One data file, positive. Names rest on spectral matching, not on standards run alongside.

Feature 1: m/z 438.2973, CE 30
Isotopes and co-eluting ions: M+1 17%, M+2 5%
[84.081:28] = C5H10N+, [118.050:66], [135.080:60], [155.010:83] = C3H8O5P+, [209.116:102], [210.120:31], [266.284:1000] = C18H36N+, [266.313:31], [267.288:106], [284.295:315] = C18H38NO+, [285.298:31], [364.258:32], [420.287:30] = C21H43NO5P+ loss of H2O, [438.296:27] = precursor
ID: C21H44NO6P, [M+H]+: LPE O-16:1 or an isomer (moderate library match). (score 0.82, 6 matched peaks). Eluted at 11.0 min.

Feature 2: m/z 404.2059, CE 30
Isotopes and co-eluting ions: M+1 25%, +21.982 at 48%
[102.055:1000] = C4H8NO2+, [135.080:981] = C9H11O+, [136.084:66], [209.117:685] = C12H17O3+, [210.122:51], [297.064:51]
ID: Ion C22H30NO6+, likely [M+H]+ of C22H29NO6; structure open. Eluted at 10.7 min.

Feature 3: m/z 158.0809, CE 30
[55.935:98], [69.070:51] = C5H9+ loss of C2H3NO3, [70.066:371] = C4H8N+ loss of C3H4O3, [72.081:379] = C4H10N+ loss of C3H2O3, [76.933:57], [84.045:98] = C4H6NO+ loss of C3H6O2, [86.097:82] = C5H12N+ loss of C2O3, [95.086:122], [97.008:86], [98.060:89] = C5H8NO+ loss of C2H4O2, [106.992:69], [112.076:1000] = C6H10NO+ loss of CH2O2, [112.112:281], [115.964:114], [116.071:347] = C5H10NO2+ loss of C2H2O, [117.960:228], [118.086:113], [125.002:424], [128.951:111], [130.065:75], [130.086:65] = C6H12NO2+ loss of CO, [133.975:115], [135.970:242], [140.070:144] = C7H10NO2+ loss of H2O, [141.018:159], [146.961:147], [153.956:83], [158.081:639] = precursor
ID: The ion is C7H12NO3+. Eluted at 11.0 min.
Candidates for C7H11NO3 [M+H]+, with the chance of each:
- N-acetylproline, CC(=O)N1CCCC1C(=O)O 0.26
- not listed 0.74

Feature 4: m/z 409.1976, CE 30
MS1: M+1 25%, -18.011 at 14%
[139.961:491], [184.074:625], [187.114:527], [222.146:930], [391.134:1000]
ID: Unassigned. Eluted at 10.7 min.

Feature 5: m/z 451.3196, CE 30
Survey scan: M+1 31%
[55.055:193] = C4H7+, [69.070:647] = C5H9+, [83.086:1000] = C6H11+, [95.086:343] = C7H11+, [107.086:129] = C8H11+, [109.101:635] = C8H13+, [123.117:206] = C9H15+, [133.101:145] = C10H13+, [135.116:141] = C10H15+, [145.101:141] = C11H13+, [149.132:286], [159.117:135] = C12H15+, [171.116:143], [185.133:155] = C14H17+, [211.148:149] = C16H19+, [237.163:123], [251.179:124], [253.195:445] = C19H25+, [279.210:125], [281.227:155] = C21H29+, [282.197:538], [295.241:343], [297.221:873] = C21H29O+, [331.241:137], [349.253:207] = C25H33O+, [389.320:182] = C29H41+ loss of CH2O3, [392.305:213], [407.329:194]
ID: The ion is C30H43O3+. Eluted at 11.0 min.

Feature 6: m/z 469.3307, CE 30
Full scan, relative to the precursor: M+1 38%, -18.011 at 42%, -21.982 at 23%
[55.055:236] = C4H7+, [69.071:396] = C5H9+, [81.070:254] = C6H9+, [83.086:1000] = C6H11+, [95.086:285] = C7H11+, [99.081:338] = C6H11O+, [107.086:202] = C8H11+, [109.101:668] = C8H13+, [111.081:232] = C7H11O+, [123.117:253] = C9H15+, [135.080:181] = C9H11O+, [135.117:242] = C10H15+, [145.101:204] = C11H13+, [157.101:212] = C12H13+, [159.117:442] = C12H15+, [183.117:178] = C14H15+, [211.148:227] = C16H19+, [227.179:193] = C17H23+, [251.179:310] = C19H23+, [253.195:486] = C19H25+, [267.210:234] = C20H27+, [271.206:181] = C19H27O+, [282.197:319], [295.242:230], [297.222:644] = C21H29O+, [389.320:232], [392.306:326], [407.331:498] = C29H43O+ loss of CH2O3
ID: The ion is C30H45O4+. Eluted at 11.0 min.

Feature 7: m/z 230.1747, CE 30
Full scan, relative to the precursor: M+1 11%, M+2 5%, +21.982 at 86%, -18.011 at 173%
[57.071:44] = C4H9+, [69.071:51] = C5H9+, [72.045:40] = C3H6NO+, [81.070:55] = C6H9+, [83.086:97] = C6H11+, [93.070:57] = C7H9+, [95.086:35], [97.065:39], [98.061:32], [107.086:20], [111.081:36], [149.132:229] = C11H17+ loss of CH7NO3, [159.117:31], [166.159:278] = C11H20N+ loss of CH2O2 + H2O, [167.143:150] = C11H19O+ loss of CH5NO2, [184.170:127] = C11H22NO+ loss of CH2O2, [212.164:1000] = C12H22NO2+ loss of H2O, [213.148:39], [213.168:89]
ID: Ion C12H24NO3+, likely [M+H]+ of C12H23NO3; structure open. Likely class: Fatty Acyls. Eluted at 11.0 min.
Candidates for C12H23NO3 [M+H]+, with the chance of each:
- 12-amino-12-oxododecanoic acid, NC(=O)CCCCCCCCCCC(=O)O (in silico) 0.21
- not listed 0.79

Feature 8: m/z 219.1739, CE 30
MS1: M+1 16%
[90.055:17], [155.933:12], [184.097:5], [203.143:80] = C14H19O+ loss of CH4, [204.145:5], [219.174:1000] = precursor
ID: The ion is C15H23O+. Eluted at 10.9 min.

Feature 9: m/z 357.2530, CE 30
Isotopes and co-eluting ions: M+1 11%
[228.126:36], [241.133:194] = C15H17N2O+, [269.165:39], [272.152:1000] = C16H20N2O2+•, [273.155:122], [299.175:60] = C18H23N2O2+ loss of C4H10, [300.178:30], [325.227:34]
ID: The ion is C22H33N2O2+. Eluted at 10.9 min.

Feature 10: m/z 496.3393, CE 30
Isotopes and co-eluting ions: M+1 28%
[86.097:44] = C5H12N+, [104.107:50] = C5H14NO+, [184.073:1000] = C5H15NO4P+, [185.077:30]
ID: The ion is C24H51NO7P+. Likely class: Glycerophospholipids. Eluted at 10.7 min.

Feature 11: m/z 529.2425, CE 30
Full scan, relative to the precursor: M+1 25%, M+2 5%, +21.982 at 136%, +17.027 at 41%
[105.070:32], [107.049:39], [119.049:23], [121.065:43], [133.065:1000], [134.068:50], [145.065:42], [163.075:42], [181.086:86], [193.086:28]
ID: No confident match or formula. Eluted at 11.0 min.

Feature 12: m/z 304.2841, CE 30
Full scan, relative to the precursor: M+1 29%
[57.071:14], [62.016:13], [69.070:68] = C5H9+, [73.986:13], [83.086:15], [95.085:14], [97.101:21] = C7H13+, [106.086:131] = C4H12NO2+, [107.954:12], [113.060:20] = C6H9O2+, [118.086:89] = C5H12NO2+, [241.015:81], [286.274:470] = C17H36NO2+ loss of H2O, [287.277:67], [304.284:1000] = precursor
ID: Ion C17H38NO3+, likely [M+H]+ of C17H37NO3; structure open. Eluted at 10.9 min.
Candidates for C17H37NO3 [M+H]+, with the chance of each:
- CCCCCCCCCCCC(O)CN(CCO)CCO (in silico) 0.14
- CCCCCCCCCC(O)CCCN(CCO)CCO (in silico) 0.03
- not listed 0.83

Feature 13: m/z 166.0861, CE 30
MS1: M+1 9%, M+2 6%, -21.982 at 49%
[84.960:62], [120.081:1000] = C8H10N+ loss of CH2O2, [121.065:25], [121.084:46], [131.049:33], [142.967:51], [149.023:68], [166.086:115] = precursor
ID: The ion is C9H12NO2+. Eluted at 10.8 min.

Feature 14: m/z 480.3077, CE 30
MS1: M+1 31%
[62.061:259] = C2H8NO+, [67.055:55] = C5H7+, [77.983:35], [86.097:62] = C5H12N+, [95.086:46] = C7H11+, [104.107:1000] = C5H14NO+, [125.000:42] = C2H6O4P+, [155.011:52] = C3H8O5P+, [184.073:173] = C5H15NO4P+, [265.253:47] = C18H33O+, [308.294:88] = C20H38NO+, [337.416:41], [339.289:980], [340.293:160], [386.154:41]
ID: The ion is C23H47NO7P+. Eluted at 10.9 min.

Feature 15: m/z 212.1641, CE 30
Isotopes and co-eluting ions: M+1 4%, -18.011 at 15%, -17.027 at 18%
[57.071:150] = C4H9+, [67.055:165] = C5H7+, [69.070:323] = C5H9+, [70.066:135] = C4H8N+, [81.070:308] = C6H9+, [83.086:471] = C6H11+, [86.097:257] = C5H12N+, [93.070:260] = C7H9+, [95.086:145] = C7H11+, [97.065:194] = C6H9O+, [98.060:103] = C5H8NO+, [100.076:98] = C5H10NO+, [107.086:256] = C8H11+, [109.101:133] = C8H13+, [111.081:160] = C7H11O+, [114.092:133] = C6H12NO+ loss of C6H10O, [121.101:105] = C9H13+ loss of C3H9NO2, [125.133:100] = C9H17+ loss of C3H5NO2, [147.945:111], [149.132:828] = C11H17+ loss of CH5NO2, [159.117:117] = C12H15+ loss of 2 H2O + NH3, [166.159:937] = C11H20N+ loss of CH2O2, [167.143:312] = C11H19O+ loss of CH3NO, [171.149:99], [184.169:232], [194.081:95], [195.076:113], [212.164:1000] = precursor
ID: The ion is C12H22NO2+. Eluted at 10.9 min.

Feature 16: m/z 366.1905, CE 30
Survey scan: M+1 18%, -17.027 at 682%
[121.065:28], [133.065:1000] = C9H9O+, [134.068:43], [145.065:51] = C10H9O+, [163.075:35], [181.086:107] = C10H13O3+
ID: Ion C19H28NO6+, likely [M+NH4]+ of C19H24O6; structure open. Eluted at 10.7 min.
Candidates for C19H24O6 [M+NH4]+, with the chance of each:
- Bisphenol F Bis(2,3-dihydroxypropyl) Ether, OCC(O)COc1ccc(Cc2ccc(OCC(O)CO)cc2)cc1 0.47
- OC(COCOCC(O)COc1ccccc1)COc1ccccc1 0.14
- OCC(O)COc1ccccc1Cc1ccccc1OCC(O)CO 0.04
- not listed 0.35

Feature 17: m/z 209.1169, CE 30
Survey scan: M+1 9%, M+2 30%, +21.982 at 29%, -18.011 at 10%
[84.960:25], [107.049:49] = C7H7O+, [135.080:1000] = C9H11O+ loss of C3H6O2, [136.084:51], [209.117:140] = precursor
ID: The ion is C12H17O3+. Eluted at 10.8 min.

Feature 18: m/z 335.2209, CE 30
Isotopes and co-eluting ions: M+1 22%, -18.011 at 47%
[81.070:58] = C6H9+, [87.045:157] = C4H7O2+, [91.055:91] = C7H7+, [93.070:54] = C7H9+, [95.086:74] = C7H11+, [97.066:66] = C6H9O+, [99.044:84] = C5H7O2+, [101.060:87] = C5H9O2+, [105.070:89] = C8H9+, [109.100:45], [115.039:103] = C5H7O3+, [117.070:85] = C9H9+, [119.085:402] = C9H11+, [129.055:264] = C6H9O3+, [131.086:98] = C10H11+, [133.101:161] = C10H13+, [147.081:52] = C10H11O+, [155.085:43], [161.133:46] = C12H17+, [175.148:306] = C13H19+, [187.148:569] = C14H19+, [189.164:1000] = C14H21+, [190.167:56], [256.742:41], [289.217:46] = C19H29O2+ loss of CH2O2, [299.201:163] = C20H27O2+ loss of 2 H2O, [317.211:64], [335.217:98]
ID: The ion is C20H31O4+. Eluted at 11.0 min.

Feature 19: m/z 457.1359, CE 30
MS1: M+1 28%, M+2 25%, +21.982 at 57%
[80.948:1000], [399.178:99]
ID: Not annotated. Eluted at 10.9 min.

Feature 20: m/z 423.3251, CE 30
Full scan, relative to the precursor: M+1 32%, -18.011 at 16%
[69.070:64] = C5H9+, [83.086:38], [95.086:30], [97.102:21], [109.102:41] = C8H13+, [111.081:23], [123.117:49] = C9H15+, [143.086:21], [157.101:61] = C12H13+, [159.117:24], [165.127:44] = C11H17O+, [169.101:29], [171.116:30], [183.116:40] = C14H15+, [197.133:36], [209.133:24], [211.148:40], [251.179:112] = C19H23+, [253.195:1000] = C19H25+, [254.198:116], [339.232:26]
ID: The ion is C29H43O2+. Eluted at 11.0 min.

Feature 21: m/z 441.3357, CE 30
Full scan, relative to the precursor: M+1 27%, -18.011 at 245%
[67.055:49] = C5H7+, [69.070:68] = C5H9+, [81.070:74] = C6H9+, [83.086:55] = C6H11+, [95.086:268] = C7H11+, [109.101:117] = C8H13+, [119.086:72] = C9H11+, [123.117:276] = C9H15+, [157.101:447] = C12H13+, [159.117:86] = C12H15+, [165.127:212] = C11H17O+, [167.143:65] = C11H19O+, [171.116:112], [183.116:67], [185.133:56] = C14H17+, [199.112:51] = C14H15O+, [211.123:51], [211.147:74], [251.179:277], [253.195:580] = C19H25+, [269.190:82] = C19H25O+, [271.206:1000] = C19H27O+, [272.208:92], [309.221:89], [325.775:56], [326.173:53], [327.232:109] = C22H31O2+, [405.315:64] = C29H41O+ loss of 2 H2O
ID: The ion is C29H45O3+. Eluted at 11.1 min.

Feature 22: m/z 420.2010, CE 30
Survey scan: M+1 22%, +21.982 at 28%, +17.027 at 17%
[57.034:31], [62.025:35], [118.050:627] = C4H8NO3+, [135.080:737] = C9H11O+, [136.084:51], [173.096:61] = C12H13O+, [191.107:78] = C12H15O2+, [209.117:1000] = C12H17O3+, [210.120:71]
ID: Ion formula probably C22H30NO7+. Eluted at 11.0 min.

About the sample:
Source: Mus musculus
MS platform: Thermo Q Exactive Orbitrap
Material: kidney
Treatment: unilateral ischemia-reperfusion (UIR)
Strain: C57BL/6
Method: positive mode
Time: day 21 after surgery
Title: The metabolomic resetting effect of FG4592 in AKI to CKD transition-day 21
